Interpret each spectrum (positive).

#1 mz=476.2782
107.0873 (6), 109.1022 (7, C8H13+), 132.0942 (6), 135.1158 (7), 137.0467 (17, C7H7NO2+•), 163.1492 (8, C12H19+), 173.1338 (8, C13H17+), 189.1626 (6), 261.2224 (8, C18H29O+), 304.2607 (16), 335.2584 (100, C21H35O3+), 336.2610 (30), 383.2089 (10), 401.2159 (10)
Result: The ion is C23H43NO7P+. Class: Glycerophospholipids. Confidence 1.00. RT 5.7 min.

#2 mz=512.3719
86.0989 (6), 104.1078 (54, C5H14NO+), 105.1088 (3), 125.0011 (18, C2H6O4P+), 140.0677 (3), 181.0276 (11), 184.0740 (85), 185.0770 (6), 240.0999 (12, C8H19NO5P+), 258.1108 (100, C8H21NO6P+), 259.1143 (12), 480.3464 (60, C24H51NO6P+ (CH4O lost)), 481.3502 (22), 482.3510 (3)
Result: Ion C25H55NO7P+, likely [M+H]+ of C25H54NO7P; structure open. Class: Glycerophospholipids. Confidence 0.98. RT 7.1 min.
Structure candidates for C25H54NO7P [M+H]+, most likely first: 0.23 1-O-(2-methoxyhexadecyl)-glycerol-3-phosphocholine, CCCCCCCCCCCCCCC(COCC(O)COP(=O)([O-])OCC[N+](C)(C)C)OC | 0.13 CCCCCCCCCCCCCCCC(OC)OCC(O)COP(=O)([O-])OCC[N+](C)(C)C (in silico) | 0.64 other

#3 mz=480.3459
86.0971 (17, C5H12N+), 98.9854 (2), 104.1075 (55, C5H14NO+), 105.1104 (4), 125.0000 (46, C2H6O4P+), 166.0625 (6, C5H13NO3P+), 181.0263 (28, C5H10O5P+), 184.0738 (100), 185.0769 (6), 240.1000 (30, C8H19NO5P+), 241.1020 (3), 339.2905 (6, C21H39O3+), 480.3459 (95, C24H51NO6P+ (precursor))
Result: The ion is C24H51NO6P+. Class: Glycerophospholipids. Confidence 1.00. RT 7.2 min.

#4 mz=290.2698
74.0609 (3), 88.0763 (12, C4H10NO+), 118.0869 (7, C5H12NO2+), 122.0811 (4), 184.0730 (3), 242.2487 (100, C15H32NO+ (CH4O2 lost)), 243.2533 (14), 244.2532 (3), 272.2566 (6), 290.2693 (40, C16H36NO3+ (precursor))
Result: Ion C16H36NO3+, likely [M+H]+ of C16H35NO3; structure open. Class: Organonitrogen compounds. Confidence 0.81. RT 5.8 min.
Structure candidates for C16H35NO3 [M+H]+, most likely first: 0.46 N,N-bis(2-hydroxyethyl)dodecan-1-amine oxide, CCCCCCCCCCCC[N+]([O-])(CCO)CCO | 0.54 other

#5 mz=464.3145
97.1016 (3), 98.9863 (4), 155.0128 (5), 184.0737 (9), 292.3003 (100, C20H38N+), 293.3038 (29), 310.3131 (24), 311.3131 (8), 337.2094 (5), 351.1910 (3), 369.1960 (5), 390.2724 (7), 446.3018 (9, C23H45NO5P+ (H2O lost)), 464.3158 (15, C23H47NO6P+ (precursor))
Result: Ion C23H47NO6P+, likely [M+H]+ of C23H46NO6P; structure open. Class: Glycerophospholipids. Confidence 0.98. RT 7.3 min.
Structure candidates for C23H46NO6P [M+H]+, most likely first: 0.14 CCCCCC=CCC=CCCCCCCCCNCCOP(=O)(O)OCC(O)CO (in silico) | 0.86 other

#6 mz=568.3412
86.0971 (4), 104.1077 (19, C5H14NO+), 124.9998 (5, C2H6O4P+), 184.0736 (100), 185.0774 (6), 258.1103 (3), 507.2492 (7), 550.3320 (5, C30H49NO6P+ (H2O lost)), 568.3408 (26, C30H51NO7P+ (precursor))
Result: lysophosphatidylcholine; LPC 22:6; C30H50NO7P; [M+H]+. RT 6.8 min.

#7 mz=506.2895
81.0708 (5, C6H9+), 95.0854 (5, C7H11+), 104.1077 (7, C5H14NO+), 121.0995 (4), 133.1023 (5, C10H13+), 140.0683 (8), 161.1342 (4), 184.0738 (22), 289.2533 (8, C20H33O+), 332.2956 (18, C22H38NO+), 363.2892 (100, C23H39O3+), 364.2932 (24), 365.2685 (36, C22H37O4+), 366.2722 (10)
Result: The ion is C24H45NO8P+. Class: Glycerophospholipids. Confidence 0.95. RT 7.0 min.

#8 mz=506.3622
86.0976 (13, C5H12N+), 95.0849 (4), 104.1064 (48, C5H14NO+), 124.9996 (29, C2H6O4P+), 181.0264 (19, C5H10O5P+), 184.0739 (100), 186.0746 (3), 240.0989 (16, C8H19NO5P+), 241.1028 (3), 339.2881 (3), 367.2850 (28), 368.2858 (5), 503.3570 (3), 506.3636 (83, C26H53NO6P+ (precursor))
Result: [M+H]+ of LPC O-18:2, C26H52NO6P. Confidence 0.93. RT 7.4 min.

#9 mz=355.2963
96.0665 (6), 291.2445 (6, C18H31N2O+ (C2H8O2 lost)), 291.2783 (14), 307.2756 (79, C19H35N2O+ (CH4O2 lost)), 308.2783 (9), 309.2457 (6), 319.2767 (21, C20H35N2O+ (2 H2O lost)), 337.2863 (100, C20H37N2O2+ (H2O lost)), 338.2860 (11), 353.2027 (5)
Result: Ion C20H39N2O3+, likely [M+H]+ of C20H38N2O3; structure open. Confidence 0.91. RT 6.2 min.

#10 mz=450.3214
147.1163 (12, C11H15+), 149.1332 (20, C11H17+), 158.0819 (17, C7H12NO3+), 161.1336 (21, C12H17+), 201.1684 (13), 211.1474 (13), 215.1786 (32), 227.1783 (20), 229.1582 (14, C16H21O+), 257.1922 (12), 321.2589 (35, C24H33+), 339.2696 (61, C24H35O+), 414.2995 (100, C26H40NO3+ (2 H2O lost)), 415.3033 (29)
Result: [M+H]+ of C26H43NO5: Glycoursodeoxycholic acid, CC(CCC(=O)NCC(=O)O)C1CCC2C3C(O)CC4CC(O)CCC4(C)C3CCC12C, or an isomer much like it. Class: Steroids and steroid derivatives. Confidence 0.96. RT 5.9 min.
Structure candidates for C26H43NO5 [M+H]+, most likely first: 0.40 Glycoursodeoxycholic acid, CC(CCC(=O)NCC(=O)O)C1CCC2C3C(O)CC4CC(O)CCC4(C)C3CCC12C | 0.03 glycodeoxycholic acid, CC(CCC(=O)NCC(=O)O)C1CCC2C3CCC4CC(O)CCC4(C)C3CC(O)C12C | 0.57 other

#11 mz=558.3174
86.0968 (7, C5H12N+), 104.1064 (22, C5H14NO+), 146.9818 (33, C2H5NaO4P+), 184.0747 (29), 335.2580 (7), 373.2353 (24), 374.2394 (6), 375.2513 (27, C21H36NaO4+), 376.2530 (8), 497.2266 (11), 498.2332 (4), 499.2441 (100, C23H41NaO8P+ (C3H9N lost)), 500.2487 (29), 558.3171 (23, C26H50NNaO8P+ (precursor))
Result: [M+Na]+ of PC 18:1, C26H50NO8P. Confidence 0.94. RT 5.8 min.

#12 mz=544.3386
86.0961 (7, C5H12N+), 104.1071 (8, C5H14NO+), 125.0014 (5), 146.9815 (27, C2H5NaO4P+), 164.9909 (3), 184.0736 (100), 185.0760 (6), 258.1165 (2), 339.2917 (22, C21H39O3+), 340.2950 (3), 361.2763 (3), 485.2635 (16, C23H43NaO7P+ (C3H9N lost)), 486.2687 (8), 544.3402 (9, C26H52NNaO7P+ (precursor))
Result: The ion is C26H52NNaO7P+. Class: Glycerophospholipids. Confidence 0.95. RT 7.1 min.

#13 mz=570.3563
86.0981 (11), 104.1058 (12), 114.0903 (6), 125.0018 (4), 146.9814 (29), 184.0739 (100), 235.0756 (5, C16H11O2+), 365.2703 (11, C22H37O4+), 387.2909 (9, C25H39O3+), 465.2356 (6), 502.3260 (5), 509.2593 (5), 511.2436 (9), 568.3433 (6)
Result: The ion is C30H53NO7P+. Class: Glycerophospholipids. Confidence 0.94. RT 7.0 min.

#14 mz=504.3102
81.0704 (3), 93.0699 (3), 95.0856 (4), 107.0863 (4), 109.1021 (4, C8H13+), 119.0865 (3), 121.1023 (4), 135.1172 (4), 184.0729 (12), 332.2940 (4, C22H38NO+), 337.2740 (7, C21H37O3+), 363.2903 (100, C23H39O3+), 364.2926 (30), 365.2968 (3)
Result: The ion is C25H47NO7P+. Class: Glycerophospholipids. Confidence 1.00. RT 6.9 min.

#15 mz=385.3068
130.0507 (13, C5H8NO3+), 184.0719 (8), 256.2638 (5, C16H34NO+), 294.2795 (48, C19H36NO+ (C2H5NO3 lost)), 295.2847 (11), 322.2750 (100, C20H36NO2+ (CH5NO2 lost)), 323.2766 (18), 368.2818 (7, C21H38NO4+ (NH3 lost))
Result: Best ion formula, uncertain: C21H41N2O4+. Class: Carboxylic acids and derivatives. Confidence 0.81. RT 6.7 min.

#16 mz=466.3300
86.0977 (12), 98.9861 (4), 104.1075 (48, C5H14NO+), 105.1120 (5), 125.0009 (42, C2H6O4P+), 143.0057 (2), 166.0631 (4), 181.0276 (24), 184.0740 (100), 185.0751 (6), 240.1002 (20, C8H19NO5P+), 325.2778 (2), 466.3298 (89, C23H49NO6P+ (precursor))
Result: Ion C23H49NO6P+, likely [M+H]+ of C23H48NO6P; structure open. Class: Glycerophospholipids. Confidence 0.98. RT 6.9 min.

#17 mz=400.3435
85.0291 (87, C4H5O2+), 86.0322 (4), 95.0861 (2), 144.1021 (16, C7H14NO2+), 184.0741 (2), 239.2377 (6, C16H31O+), 283.2641 (2), 341.2699 (23, C20H37O4+ (C3H9N lost)), 342.2736 (6), 400.3428 (100, C23H46NO4+ (precursor))
Result: The ion is C23H46NO4+. Class: Fatty Acyls. Confidence 1.00. RT 7.4 min.

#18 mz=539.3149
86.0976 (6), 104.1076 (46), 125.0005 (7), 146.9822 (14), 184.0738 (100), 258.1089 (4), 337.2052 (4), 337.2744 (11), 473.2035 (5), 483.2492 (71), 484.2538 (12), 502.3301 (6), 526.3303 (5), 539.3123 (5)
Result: Not annotated. RT 6.8 min.

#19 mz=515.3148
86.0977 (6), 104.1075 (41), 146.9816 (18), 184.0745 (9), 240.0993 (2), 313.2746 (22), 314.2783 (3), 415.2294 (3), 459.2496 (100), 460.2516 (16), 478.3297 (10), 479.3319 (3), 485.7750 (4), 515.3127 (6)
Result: No annotation. RT 7.0 min.

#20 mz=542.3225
86.0969 (7, C5H12N+), 104.1073 (43, C5H14NO+), 125.0000 (6), 146.9818 (10, C2H5NaO4P+), 184.0736 (100), 185.0766 (6), 337.2749 (9, C21H37O3+), 338.2788 (3), 473.1983 (3), 483.2493 (63, C23H41NaO7P+ (C3H9N lost)), 484.2515 (17), 502.3297 (3), 526.3302 (4), 542.3225 (10)
Result: The ion is C26H50NNaO7P+. Class: Glycerophospholipids. Confidence 0.97. RT 6.8 min.

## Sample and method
Source given for the study: food metagenome
Acquired on: maXis
This injection: material: food; extract: ethanol-water; method: C18 reverse phase, positive ESI, maXis Impact HD
Project: GFOP - Food - Plate1-26;28
Accession: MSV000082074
